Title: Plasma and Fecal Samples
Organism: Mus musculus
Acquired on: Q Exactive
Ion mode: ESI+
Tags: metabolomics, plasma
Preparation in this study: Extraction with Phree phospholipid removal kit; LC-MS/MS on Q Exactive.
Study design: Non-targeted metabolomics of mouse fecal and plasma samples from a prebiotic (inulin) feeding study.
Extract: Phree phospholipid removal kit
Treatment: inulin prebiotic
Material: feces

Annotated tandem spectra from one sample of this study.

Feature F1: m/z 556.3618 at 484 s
[107.0860]=80 "C8H11+"
[119.0859]=65 "C9H11+"
[135.1170]=86 "C10H15+"
[136.0759]=510 "C8H10NO+"
[159.1170]=64 "C12H15+"
[161.1326]=76 "C12H17+"
[165.0548]=439 "C9H9O3+"
[182.0814]=999 "C9H12NO3+"
[211.1485]=92 "C16H19+"
[213.1640]=65 "C16H21+"
[215.1796]=109 "C16H23+"
[225.1642]=64 "C17H21+"
[229.1592]=77 "C16H21O+"
[239.1799]=63 "C18H23+"
[264.1231]=64 "C14H18NO4+"
[321.2578]=300 "C24H33+"
[339.2685]=409 "C24H35O+"
[520.3426]=759 "C33H46NO4+ (loss of 2 H2O)"
What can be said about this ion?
Level 2: Tyr-DCA | C33H49NO6 | [M+H]+ | C1CC2(C)C(CCC3C2CC(O)C2(C)C(C(C)CCC(=O)NC(Cc4ccc(O)cc4)C(=O)O)CCC32)CC1O Ambiguous: Tyr-CDCA (CC(CCC(=O)NC(Cc1ccc(O)cc1)C(=O)O)C1CCC2C3C(O)CC4CC(O)CCC4(C)C3CCC12C) fits too.

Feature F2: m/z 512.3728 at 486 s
[95.0861]=69 "C7H11+"
[105.0704]=984 "C8H9+"
[119.0859]=67 "C9H11+"
[122.0968]=999 "C8H12N+"
[145.1013]=74 "C11H13+"
[147.1170]=101 "C11H15+"
[159.1170]=147 "C12H15+"
[161.1326]=139 "C12H17+"
[173.1324]=81 "C13H17+"
[199.1483]=83 "C15H19+"
[204.1385]=238 "C13H18NO+"
[213.1639]=81 "C16H21+"
[319.2423]=76 "C24H31+"
[337.2527]=172 "C24H33O+"
[458.3423]=314 "C32H44NO+ (loss of 3 H2O)"
[476.3529]=512 "C32H46NO2+ (loss of 2 H2O)"
[494.3635]=316 "C32H48NO3+ (loss of H2O)"
[512.3744]=683 "C32H50NO4+ precursor"
Best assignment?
Ion C32H50NO4+, likely [M+H]+ of C32H49NO4; structure open. Class: Steroids and steroid derivatives.
Candidates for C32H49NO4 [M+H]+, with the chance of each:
  CC(CCC(=O)NCCc1ccccc1)C1CCC2C3C(O)C(O)C4CC(O)CCC4(C)C3CCC12C (in silico): 12%
  not listed: 88%

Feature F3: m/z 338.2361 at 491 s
[79.0550]=11
[81.0706]=129 "C6H9+"
[83.0862]=65 "C6H11+"
[85.1019]=13
[95.0861]=174 "C7H11+"
[97.1017]=44 "C7H13+"
[105.9963]=83 "C2H4NO2S+"
[109.1017]=124 "C8H13+"
[111.1171]=11
[113.0964]=13
[123.1172]=52 "C9H15+"
[124.0067]=669 "C2H6NO3S+"
[137.1328]=21
[197.0812]=15
[224.2376]=19
[238.2531]=122 "C16H32N+ (loss of H4O4S)"
[320.2256]=999 "C16H34NO3S+ (loss of H2O)"
[338.2361]=457 "C16H36NO4S+ precursor"
Which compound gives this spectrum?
Ion C16H36NO4S+, likely [M+H]+ of C16H35NO4S; structure open.
Candidates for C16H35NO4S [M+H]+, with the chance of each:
  CCCCCCCCCCCCCC(O)C(N)CS(=O)(=O)O (in silico): 14%
  CCCCCCCCCCCCC(O)CC(N)CS(=O)(=O)O (in silico): 4%
  not listed: 82%

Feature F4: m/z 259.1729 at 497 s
[79.0549]=41 "C6H7+"
[81.0706]=105 "C6H9+"
[83.0862]=194 "C6H11+"
[93.0704]=66 "C7H9+"
[95.0862]=166 "C7H11+"
[97.0653]=36 "C6H9O+"
[97.1018]=189 "C7H13+"
[105.0704]=38 "C8H9+"
[107.0860]=62 "C8H11+"
[109.1017]=102 "C8H13+"
[111.1173]=82 "C8H15+"
[119.0861]=40 "C9H11+"
[121.1016]=100 "C9H13+"
[133.1017]=48 "C10H13+"
[135.1171]=57 "C10H15+"
[175.1488]=52 "C13H19+ (loss of CH8O2S)"
[231.1779]=67 "C13H27OS+ (loss of CO)"
[259.1729]=999 "C14H27O2S+ precursor"
What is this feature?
Ion formula C14H27O2S+; adduct and structure open.

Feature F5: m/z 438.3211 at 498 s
[81.0706]=25
[95.0862]=22
[109.0653]=14
[109.1017]=13
[121.1016]=15
[125.0600]=40 "C7H9O2+"
[137.0599]=999 "C8H9O2+"
[147.0806]=36
[149.0598]=19
[151.0755]=18
[161.0963]=43 "C11H13O+"
[163.0755]=369 "C10H11O2+"
[177.0912]=190 "C11H13O2+"
[315.2295]=31
[317.2478]=51 "C21H33O2+"
[327.2321]=72 "C22H31O2+"
[345.2427]=754 "C22H33O3+ (loss of C3H11NO2)"
[377.2681]=361 "C23H37O4+ (loss of C2H7NO)"
What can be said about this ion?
Ion formula probably C25H44NO5+.

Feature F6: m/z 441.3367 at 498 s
[81.0706]=79 "C6H9+"
[93.0705]=50 "C7H9+"
[95.0862]=82 "C7H11+"
[103.0395]=60 "C4H7O3+"
[105.0704]=41 "C8H9+"
[107.0861]=56 "C8H11+"
[109.1016]=80 "C8H13+"
[119.0859]=43 "C9H11+"
[121.1016]=72 "C9H13+"
[133.1013]=63 "C10H13+"
[135.1171]=55 "C10H15+"
[145.1013]=39
[147.1168]=44 "C11H15+"
[149.0964]=999 "C10H13O+"
[159.1171]=49 "C12H15+"
[161.1328]=47 "C12H17+"
[189.1276]=225 "C13H17O+"
[423.3262]=74 "C29H43O2+ (loss of H2O)"
What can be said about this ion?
Ion formula C29H45O3+; adduct and structure open.

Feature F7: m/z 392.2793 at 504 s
[81.0705]=36 "C6H9+"
[95.0861]=36 "C7H11+"
[123.0444]=42 "C7H7O2+"
[137.0598]=38 "C8H9O2+"
[147.0442]=50 "C9H7O2+"
[149.0599]=92 "C9H9O2+"
[152.0707]=40 "C8H10NO2+"
[161.0599]=141 "C10H9O2+"
[164.0707]=84 "C9H10NO2+"
[165.0548]=46 "C9H9O3+"
[175.0755]=53 "C11H11O2+"
[193.0498]=144 "C10H9O4+"
[275.2007]=60 "C18H27O2+"
[307.2272]=32 "C19H31O3+ (loss of C4H7NO)"
[329.2475]=77 "C22H33O2+ (loss of CH5NO2)"
[346.2743]=346 "C22H36NO2+ (loss of CH2O2)"
[348.2898]=75 "C22H38NO2+ (loss of CO2)"
[392.2797]=999 "C23H38NO4+ precursor"
Best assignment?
Ion formula C23H38NO4+; adduct and structure open. Class: Carboxylic acids and derivatives.

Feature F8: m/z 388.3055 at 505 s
[81.0705]=95 "C6H9+"
[86.0607]=501 "C4H8NO+"
[88.0763]=179 "C4H10NO+"
[90.0556]=106 "C3H8NO2+"
[93.0705]=64 "C7H9+"
[95.0862]=109 "C7H11+"
[102.0555]=146 "C4H8NO2+"
[104.0712]=64 "C4H10NO2+"
[107.0862]=54 "C8H11+"
[109.1015]=71 "C8H13+"
[129.0737]=62
[132.0658]=999 "C5H10NO3+"
[135.1171]=52 "C10H15+"
[324.2899]=119 "C20H38NO2+ (loss of CH2O2 + H2O)"
[342.3010]=109 "C20H40NO3+ (loss of CH2O2)"
[352.2839]=66 "C21H38NO3+ (loss of 2 H2O)"
[370.2950]=197 "C21H40NO4+ (loss of H2O)"
[388.3084]=838 "C21H42NO5+ precursor"
What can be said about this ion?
Ion C21H42NO5+, likely [M+H]+ of C21H41NO5; structure open.

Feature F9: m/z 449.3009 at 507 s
[79.0549]=30
[81.0706]=83 "C6H9+"
[93.0705]=61 "C7H9+"
[95.0610]=32
[95.0861]=60 "C7H11+"
[97.0654]=27
[97.1018]=28
[107.0860]=31
[121.0400]=377 "C6H5N2O+"
[121.1015]=148 "C9H13+"
[139.0504]=972 "C6H7N2O2+"
[139.1119]=145 "C9H15O+"
[149.0963]=30
[217.1438]=29
[279.2321]=49 "C18H31O2+"
[417.2751]=80 "C24H37N2O4+ (loss of CH4O)"
[431.2906]=408 "C25H39N2O4+ (loss of H2O)"
[449.3004]=999 "C25H41N2O5+ precursor"
What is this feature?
The ion is best explained as C25H41N2O5+.

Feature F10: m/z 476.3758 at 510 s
[81.0705]=79 "C6H9+"
[88.1127]=699 "C5H14N+"
[95.0861]=106 "C7H11+"
[107.0859]=77 "C8H11+"
[133.1014]=80 "C10H13+"
[135.1170]=85 "C10H15+"
[145.1012]=76 "C11H13+"
[147.1170]=84 "C11H15+"
[159.1169]=133 "C12H15+"
[161.1326]=74 "C12H17+"
[170.1541]=324 "C10H20NO+"
[175.1119]=83 "C12H15O+"
[335.2370]=200
[353.2478]=88
[422.3431]=196 "C29H44NO+ (loss of 3 H2O)"
[440.3539]=314 "C29H46NO2+ (loss of 2 H2O)"
[458.3639]=999 "C29H48NO3+ (loss of H2O)"
[476.3768]=961 "C29H50NO4+ precursor"
Which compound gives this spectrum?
Level 4: C29H50NO4+.

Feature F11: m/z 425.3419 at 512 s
[81.0706]=496 "C6H9+"
[93.0705]=214 "C7H9+"
[95.0861]=384 "C7H11+"
[105.0704]=269 "C8H9+"
[107.0860]=244 "C8H11+"
[109.1017]=291 "C8H13+"
[119.0859]=169 "C9H11+"
[121.1016]=200 "C9H13+"
[133.1014]=297 "C10H13+"
[135.1172]=195 "C10H15+"
[145.1014]=348 "C11H13+"
[147.1170]=292 "C11H15+"
[149.0964]=193 "C10H13O+"
[159.1171]=450 "C12H15+"
[161.1326]=223 "C12H17+"
[173.1328]=206 "C13H17+"
[213.1640]=170 "C16H21+"
[425.3415]=999 "C29H45O2+ precursor"
What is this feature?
Ion formula C29H45O2+; adduct and structure open.

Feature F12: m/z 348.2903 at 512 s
[81.0706]=23
[95.0863]=23
[103.0548]=19
[109.1016]=17
[117.0702]=19
[123.0442]=30
[131.0494]=104 "C9H7O+"
[137.0467]=19
[137.0599]=43 "C8H9O2+"
[145.0650]=83 "C10H9O+"
[149.0599]=833 "C9H9O2+"
[151.0755]=458 "C9H11O2+"
[159.0807]=80 "C11H11O+"
[163.0755]=398 "C10H11O2+"
[177.0912]=136 "C11H13O2+"
[191.1069]=27
[331.2633]=182 "C22H35O2+ (loss of NH3)"
[348.2899]=999 "C22H38NO2+ precursor"
Best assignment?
Ion formula C22H38NO2+; adduct and structure open. Class: Carboxylic acids and derivatives.

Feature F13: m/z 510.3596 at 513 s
[81.0706]=96 "C6H9+"
[84.0814]=289 "C5H10N+"
[93.0704]=87 "C7H9+"
[95.0861]=134 "C7H11+"
[105.0704]=999 "C8H9+"
[107.0860]=109 "C8H11+"
[122.0968]=919 "C8H12N+"
[145.1013]=91 "C11H13+"
[147.1170]=96 "C11H15+"
[159.1172]=134 "C12H15+"
[175.1120]=91 "C12H15O+"
[204.1385]=259 "C13H18NO+"
[335.2371]=230 "C24H31O+"
[353.2466]=106
[456.3265]=135 "C32H42NO+ (loss of 3 H2O)"
[474.3373]=266 "C32H44NO2+ (loss of 2 H2O)"
[492.3477]=935 "C32H46NO3+ (loss of H2O)"
[510.3570]=685 "C32H48NO4+ precursor"
Annotation?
Level 4: C32H47NO4 | [M+H]+.

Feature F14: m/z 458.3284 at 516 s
[81.0705]=54 "C6H9+"
[93.0705]=40 "C7H9+"
[95.0861]=57 "C7H11+"
[107.0859]=47 "C8H11+"
[109.1016]=46 "C8H13+"
[121.1017]=38 "C9H13+"
[133.1016]=39 "C10H13+"
[142.1228]=53 "C8H16NO+"
[149.0963]=136 "C10H13O+"
[150.0997]=63
[159.0766]=74
[270.2068]=37 "C15H28NO3+"
[307.2251]=42
[417.2889]=130 "C25H39NO4+•"
[422.3053]=67 "C28H40NO2+ (loss of 2 H2O)"
[423.3252]=43
[440.3164]=569 "C28H42NO3+ (loss of H2O)"
[458.3265]=999 "C28H44NO4+ precursor"
Annotation?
Ion formula C28H44NO4+; adduct and structure open.

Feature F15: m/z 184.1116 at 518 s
[79.0549]=17
[80.0501]=69 "C5H6N+"
[91.0548]=357 "C7H7+ (loss of C6H7N)"
[103.0547]=13
[105.0703]=696 "C8H9+ (loss of C5H5N)"
[106.0656]=11
[115.0546]=12
[117.0702]=164 "C9H9+ (loss of C4H5N)"
[128.0622]=10
[129.0700]=8
[141.0700]=25
[143.0855]=16
[155.0856]=13
[167.0856]=87 "C13H11+ (loss of NH3)"
[168.0809]=15
[169.0887]=64
[182.0966]=74
[184.1122]=999 "C13H14N+ precursor"
What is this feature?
Ion formula C13H14N+; adduct and structure open.

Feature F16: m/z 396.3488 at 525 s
[81.0706]=52 "C6H9+"
[88.1127]=198 "C5H14N+"
[93.0705]=40 "C7H9+"
[95.0862]=48 "C7H11+"
[97.1018]=133 "C7H13+"
[107.0861]=71 "C8H11+"
[125.0965]=188 "C8H13O+"
[135.0807]=49 "C9H11O+"
[142.1229]=45 "C8H16NO+"
[153.0911]=42 "C9H13O2+"
[196.2062]=448 "C13H26N+"
[203.1279]=156
[256.2274]=119 "C15H30NO2+"
[282.2422]=38 "C17H32NO2+"
[360.2916]=73
[378.3008]=99
[378.3379]=144 "C24H44NO2+ (loss of H2O)"
[396.3481]=999 "C24H46NO3+ precursor"
Identity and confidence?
Ion formula probably C24H46NO3+.

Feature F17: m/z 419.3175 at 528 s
[81.0706]=260 "C6H9+"
[95.0861]=195 "C7H11+"
[105.0704]=276 "C8H9+"
[107.0860]=162 "C8H11+"
[131.0859]=162 "C10H11+"
[133.1013]=220 "C10H13+"
[145.1014]=216 "C11H13+"
[147.1170]=242 "C11H15+"
[159.1171]=573 "C12H15+"
[161.1326]=255 "C12H17+"
[173.1326]=257 "C13H17+"
[199.1484]=240 "C15H19+"
[213.1640]=167 "C16H21+"
[319.2419]=219 "C24H31+"
[337.2527]=406 "C24H33O+ (loss of C2H10O3)"
[355.2635]=223 "C24H35O2+ (loss of C2H8O2)"
[383.2947]=999 "C26H39O2+ (loss of 2 H2O)"
[401.3057]=556 "C26H41O3+ (loss of H2O)"
Identity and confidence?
Level 4: C26H43O4+.

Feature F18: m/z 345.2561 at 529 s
[81.0706]=41 "C6H9+"
[93.0704]=29
[95.0861]=39
[107.0860]=22
[121.1015]=75 "C9H13+"
[129.0701]=73 "C10H9+"
[130.0654]=999 "C9H8N+"
[132.0810]=103 "C9H10N+"
[135.1170]=65 "C10H15+"
[156.0809]=985 "C11H10N+"
[173.1074]=25
[174.0915]=524 "C11H12NO+"
[191.1180]=313 "C11H15N2O+"
[259.2058]=26
[277.2163]=210 "C18H29O2+ (loss of C3H4N2)"
[309.2426]=90
[327.2430]=153 "C21H31N2O+ (loss of H2O)"
[345.2533]=156 "C21H33N2O2+ precursor"
Identity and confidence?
Ion C21H33N2O2+, likely [M+H]+ of C21H32N2O2; structure open. Class: Indoles and derivatives.
Candidates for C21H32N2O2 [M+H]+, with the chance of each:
  CCCCCCCCCC(=O)NC(CO)Cc1c[nH]c2ccccc12 (in silico): 21%
  not listed: 79%

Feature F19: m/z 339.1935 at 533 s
[81.0706]=48 "C6H9+"
[93.0705]=31
[95.0861]=58 "C7H11+"
[99.0810]=38
[105.0706]=34
[107.0862]=42 "C8H11+"
[109.1016]=29
[119.0861]=26
[121.1016]=33
[133.1016]=25
[135.1171]=26
[145.1016]=24
[149.0966]=22
[289.1794]=23
[303.1952]=21
[321.1826]=999 "C20H26NaO2+ (loss of H2O)"
[321.2612]=45
[339.1940]=218 "C20H28NaO3+ precursor"
Annotation?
Ion C20H28NaO3+, likely [M+Na]+ of C20H28O3; structure open.
Candidates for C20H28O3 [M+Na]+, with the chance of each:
  CC(C)(O)c1ccc2c(c1)CCC1C(C)(C(=O)O)CCCC21C: 7%
  CC(C)c1ccc2c(c1)C(O)CC1C(C)(C(=O)O)CCCC21C: 4%
  not listed: 89%

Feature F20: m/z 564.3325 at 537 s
[81.0705]=34
[89.0603]=27
[95.0860]=33
[107.0857]=28
[145.1014]=44 "C11H13+"
[146.0602]=999 "C9H8NO+"
[147.1171]=29
[159.1167]=34
[174.0551]=534 "C10H8NO2+"
[192.0657]=865 "C10H10NO3+"
[199.1483]=33
[213.1641]=27
[245.1538]=36
[319.2413]=29
[336.1794]=60
[337.2527]=31
[355.2634]=669 "C24H35O2+"
[546.3557]=27
Annotation?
Ion C34H46NO6+, likely [M+H]+ of C34H45NO6; structure open.
Candidates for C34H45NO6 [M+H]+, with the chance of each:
  CC(CCC(=O)O)C1CCC2C3C(=O)CC4CC(OC(=O)CC5C(=O)Nc6ccccc65)CCC4(C)C3CCC12C (in silico): 14%
  CC(CCC(=O)O)C1CCC2C3CCC4CC(OC(=O)CC5C(=O)Nc6ccccc65)CCC4(C)C3CC(=O)C12C (in silico): 5%
  not listed: 81%
